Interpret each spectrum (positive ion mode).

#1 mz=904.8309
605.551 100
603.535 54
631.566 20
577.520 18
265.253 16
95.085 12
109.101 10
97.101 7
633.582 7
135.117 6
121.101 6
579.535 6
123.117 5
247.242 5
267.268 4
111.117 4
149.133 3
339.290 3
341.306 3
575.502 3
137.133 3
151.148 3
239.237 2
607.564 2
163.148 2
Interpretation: Lipid: TG 54:2 (C57H106O6, [M+NH4]+). It comes off at 28.5 min.

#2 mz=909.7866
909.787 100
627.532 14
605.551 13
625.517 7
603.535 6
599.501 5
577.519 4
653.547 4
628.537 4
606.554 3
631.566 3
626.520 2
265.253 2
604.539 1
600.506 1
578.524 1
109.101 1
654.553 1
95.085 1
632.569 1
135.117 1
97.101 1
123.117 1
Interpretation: Assigned ions: 653.547 C41H74NaO4+, 625.517 C39H70NaO4+, 577.519 C37H69O4+, 265.253 C18H33O+. Likely formula C57H106O6 ([M+Na]+, ion C57H106NaO6+). Likely class: Glycerolipids. Confidence 0.96. It comes off at 28.4 min.

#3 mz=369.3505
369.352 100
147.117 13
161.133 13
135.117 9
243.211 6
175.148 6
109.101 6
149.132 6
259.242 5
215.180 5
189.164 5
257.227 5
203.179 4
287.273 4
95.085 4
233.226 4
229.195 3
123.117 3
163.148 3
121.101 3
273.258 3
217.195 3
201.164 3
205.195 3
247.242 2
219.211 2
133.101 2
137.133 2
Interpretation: Fragments: 243.211 C18H27+, 161.133 C12H17+, 147.117 C11H15+, 135.117 C10H15+. Ion formula C27H45+; adduct and structure open. Likely class: Steroids and steroid derivatives. Confidence 1.00. It comes off at 28.3 min.

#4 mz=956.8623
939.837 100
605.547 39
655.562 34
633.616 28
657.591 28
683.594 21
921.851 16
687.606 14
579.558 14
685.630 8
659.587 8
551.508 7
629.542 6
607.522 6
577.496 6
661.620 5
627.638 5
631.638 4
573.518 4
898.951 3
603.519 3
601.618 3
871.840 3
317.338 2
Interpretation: Fragment formulas: 939.837 C61H111O6+, 633.616 C42H81O3+, 631.638 C43H83O2+. Ion formula C61H114NO6+; adduct and structure open. Likely class: Glycerolipids. Confidence 0.98. It comes off at 28.6 min.

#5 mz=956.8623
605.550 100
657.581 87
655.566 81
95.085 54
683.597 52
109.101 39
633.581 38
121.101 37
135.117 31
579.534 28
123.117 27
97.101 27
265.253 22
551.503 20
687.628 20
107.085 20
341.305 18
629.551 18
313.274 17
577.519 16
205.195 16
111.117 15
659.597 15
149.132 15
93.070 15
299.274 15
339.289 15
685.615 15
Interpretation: [M+NH4]+ of TG 58:4, C61H110O6 (rule-based lipid annotation). It comes off at 28.6 min.

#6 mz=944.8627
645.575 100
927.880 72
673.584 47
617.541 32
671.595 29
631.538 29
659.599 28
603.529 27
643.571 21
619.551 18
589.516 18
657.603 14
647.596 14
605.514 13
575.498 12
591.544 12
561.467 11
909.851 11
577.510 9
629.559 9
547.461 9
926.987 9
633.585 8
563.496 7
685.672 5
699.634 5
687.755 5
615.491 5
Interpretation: Fragment formulas: 671.595 C44H79O4+, 659.599 C43H79O4+, 589.516 C38H69O4+. Level 3: TG 57:3 | C60H110O6 | [M+NH4]+. It comes off at 28.6 min.

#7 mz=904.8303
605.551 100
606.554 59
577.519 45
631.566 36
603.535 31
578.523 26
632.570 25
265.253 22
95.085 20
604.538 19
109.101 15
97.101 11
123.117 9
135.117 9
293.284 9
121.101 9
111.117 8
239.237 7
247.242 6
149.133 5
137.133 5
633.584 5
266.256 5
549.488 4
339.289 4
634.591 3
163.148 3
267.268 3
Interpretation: [M+NH4]+ of TG 54:2, C57H106O6 (rule-based lipid annotation). It comes off at 28.3 min.

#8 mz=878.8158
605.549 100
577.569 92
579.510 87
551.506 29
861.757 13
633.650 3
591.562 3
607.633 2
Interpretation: Level 3: TG 52:1 | C55H104O6 | [M+NH4]+. It comes off at 28.4 min.

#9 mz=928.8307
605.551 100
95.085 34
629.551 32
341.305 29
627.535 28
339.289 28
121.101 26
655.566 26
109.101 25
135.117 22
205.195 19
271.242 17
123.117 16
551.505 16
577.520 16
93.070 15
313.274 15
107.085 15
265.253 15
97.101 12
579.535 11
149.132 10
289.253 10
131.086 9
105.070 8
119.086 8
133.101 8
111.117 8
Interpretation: Main product ions: 629.551 C41H73O4+, 627.535 C41H71O4+, 605.551 C39H73O4+, 341.305 C21H41O3+, 339.289 C21H39O3+, 95.085 C7H11+. [M+NH4]+ of TG 56:4, C59H106O6 (rule-based lipid annotation). It comes off at 28.3 min.

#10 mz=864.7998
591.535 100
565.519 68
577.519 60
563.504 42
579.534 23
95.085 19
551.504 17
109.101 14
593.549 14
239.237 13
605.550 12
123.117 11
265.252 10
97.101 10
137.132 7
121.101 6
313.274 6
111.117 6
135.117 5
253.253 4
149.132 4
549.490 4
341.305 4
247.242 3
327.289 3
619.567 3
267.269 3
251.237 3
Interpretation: Lipid: TG 51:1 (C54H102O6, [M+NH4]+). Only the total of carbons and double bonds is known. It comes off at 28.3 min.

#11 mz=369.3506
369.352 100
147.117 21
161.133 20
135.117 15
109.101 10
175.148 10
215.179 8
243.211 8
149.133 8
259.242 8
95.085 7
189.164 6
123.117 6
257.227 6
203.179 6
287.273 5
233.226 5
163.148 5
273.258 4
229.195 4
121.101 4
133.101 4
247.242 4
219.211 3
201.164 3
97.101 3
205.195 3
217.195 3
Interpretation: Fragments: 161.133 C12H17+, 147.117 C11H15+. Ion formula C27H45+; adduct and structure open. Likely class: Steroids and steroid derivatives. Confidence 1.00. It comes off at 28.5 min.

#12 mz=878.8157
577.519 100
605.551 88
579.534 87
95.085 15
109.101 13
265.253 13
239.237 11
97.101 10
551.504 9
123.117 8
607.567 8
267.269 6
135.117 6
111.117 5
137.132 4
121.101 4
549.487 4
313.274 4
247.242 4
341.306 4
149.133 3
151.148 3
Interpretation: Lipid: TG 52:1 (C55H104O6, [M+NH4]+). It comes off at 28.5 min.

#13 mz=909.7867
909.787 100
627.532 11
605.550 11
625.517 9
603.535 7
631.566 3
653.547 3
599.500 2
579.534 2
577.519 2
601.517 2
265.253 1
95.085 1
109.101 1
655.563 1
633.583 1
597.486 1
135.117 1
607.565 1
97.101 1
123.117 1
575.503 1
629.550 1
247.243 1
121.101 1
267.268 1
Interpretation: Likely formula C57H106O6 ([M+Na]+, ion C57H106NaO6+). Likely class: Glycerolipids. Confidence 0.97. It comes off at 28.5 min.

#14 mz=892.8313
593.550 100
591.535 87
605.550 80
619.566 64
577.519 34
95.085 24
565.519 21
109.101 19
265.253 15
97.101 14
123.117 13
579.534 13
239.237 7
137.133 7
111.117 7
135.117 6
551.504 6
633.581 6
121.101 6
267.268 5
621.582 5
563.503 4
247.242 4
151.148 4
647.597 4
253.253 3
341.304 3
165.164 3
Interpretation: Main product ions: 619.566 C40H75O4+, 605.550 C39H73O4+, 593.550 C38H73O4+, 591.535 C38H71O4+. Level 3: TG 53:1 | C56H106O6 | [M+NH4]+. It comes off at 28.6 min.

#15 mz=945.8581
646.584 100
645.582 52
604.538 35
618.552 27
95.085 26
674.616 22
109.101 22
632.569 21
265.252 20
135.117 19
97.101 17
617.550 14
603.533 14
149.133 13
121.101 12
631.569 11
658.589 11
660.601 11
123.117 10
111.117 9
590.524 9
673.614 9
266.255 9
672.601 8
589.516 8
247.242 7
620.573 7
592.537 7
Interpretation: Main product ions: 645.582 C42H77O4+, 265.252 C18H33O+, 135.117 C10H15+, 109.101 C8H13+, 97.101 C7H13+, 95.085 C7H11+. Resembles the [M+NH4]+ spectrum of TG 55:3 (m/z 916.8328); the precursor differs by +CH3N. That gives C59H109NO6 ([M+NH4]+). The link is tentative. It comes off at 28.5 min.

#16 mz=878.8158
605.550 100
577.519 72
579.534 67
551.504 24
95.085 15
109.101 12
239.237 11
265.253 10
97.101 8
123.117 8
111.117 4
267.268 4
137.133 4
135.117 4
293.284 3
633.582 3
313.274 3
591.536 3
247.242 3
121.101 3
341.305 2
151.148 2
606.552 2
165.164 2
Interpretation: [M+NH4]+ of TG 52:1, C55H104O6 (rule-based lipid annotation). Sum composition; the individual chains are not resolved. It comes off at 28.3 min.

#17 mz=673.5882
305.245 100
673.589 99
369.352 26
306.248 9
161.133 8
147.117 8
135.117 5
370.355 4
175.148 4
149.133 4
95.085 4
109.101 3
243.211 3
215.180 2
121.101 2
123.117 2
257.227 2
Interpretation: Likely formula C45H78O2 ([M+Na]+, ion C45H78NaO2+). Likely class: Steroids and steroid derivatives. Confidence 0.97. It comes off at 28.7 min.

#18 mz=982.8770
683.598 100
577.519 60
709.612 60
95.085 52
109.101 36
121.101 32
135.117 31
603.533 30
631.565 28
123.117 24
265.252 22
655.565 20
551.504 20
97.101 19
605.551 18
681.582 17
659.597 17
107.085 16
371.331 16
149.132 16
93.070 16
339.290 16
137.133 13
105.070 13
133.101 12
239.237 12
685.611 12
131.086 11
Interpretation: [M+NH4]+ of TG 60:5, C63H112O6 (rule-based lipid annotation). It comes off at 28.6 min.

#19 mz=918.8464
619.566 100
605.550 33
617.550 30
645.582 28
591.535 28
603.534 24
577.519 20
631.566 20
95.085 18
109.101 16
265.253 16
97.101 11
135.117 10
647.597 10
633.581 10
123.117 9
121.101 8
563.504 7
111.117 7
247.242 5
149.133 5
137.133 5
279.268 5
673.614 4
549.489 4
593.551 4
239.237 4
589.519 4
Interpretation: triacylglycerol; TG 55:2; C58H108O6; [M+NH4]+. Sum composition; the individual chains are not resolved. It comes off at 28.6 min.

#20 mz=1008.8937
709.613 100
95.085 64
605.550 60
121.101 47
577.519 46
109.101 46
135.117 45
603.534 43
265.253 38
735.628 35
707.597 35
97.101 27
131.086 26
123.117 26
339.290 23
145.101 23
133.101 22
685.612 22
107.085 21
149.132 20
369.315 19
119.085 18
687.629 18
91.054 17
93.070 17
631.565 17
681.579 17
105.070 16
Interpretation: Level 3: TG 62:6 | C65H114O6 | [M+NH4]+. It comes off at 28.6 min.

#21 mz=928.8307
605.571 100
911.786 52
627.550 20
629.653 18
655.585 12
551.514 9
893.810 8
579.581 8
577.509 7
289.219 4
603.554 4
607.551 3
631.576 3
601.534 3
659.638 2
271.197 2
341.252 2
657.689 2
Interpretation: Ion formula C59H110NO6+; adduct and structure open. Likely class: Glycerolipids. Confidence 1.00. It comes off at 28.3 min.

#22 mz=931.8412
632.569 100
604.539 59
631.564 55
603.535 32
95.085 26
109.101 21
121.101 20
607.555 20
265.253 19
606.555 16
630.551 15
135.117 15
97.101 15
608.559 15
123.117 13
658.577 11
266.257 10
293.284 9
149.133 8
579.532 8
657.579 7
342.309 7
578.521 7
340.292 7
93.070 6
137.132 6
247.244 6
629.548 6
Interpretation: Ion formula probably C58H111N2O6+. This ion alone may not settle the call. Confidence 0.54. It comes off at 28.2 min.

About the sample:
Sample origin: Homo sapiens
Acquired on: LTQ Orbitrap Velos
Sample metadata: strain: Huh7 cell line; material: cultured cells (lipid extract); time: 48 h post infection; method: positive ion mode lipidomics, LC-MS/MS; treatment: Zika virus infection
Data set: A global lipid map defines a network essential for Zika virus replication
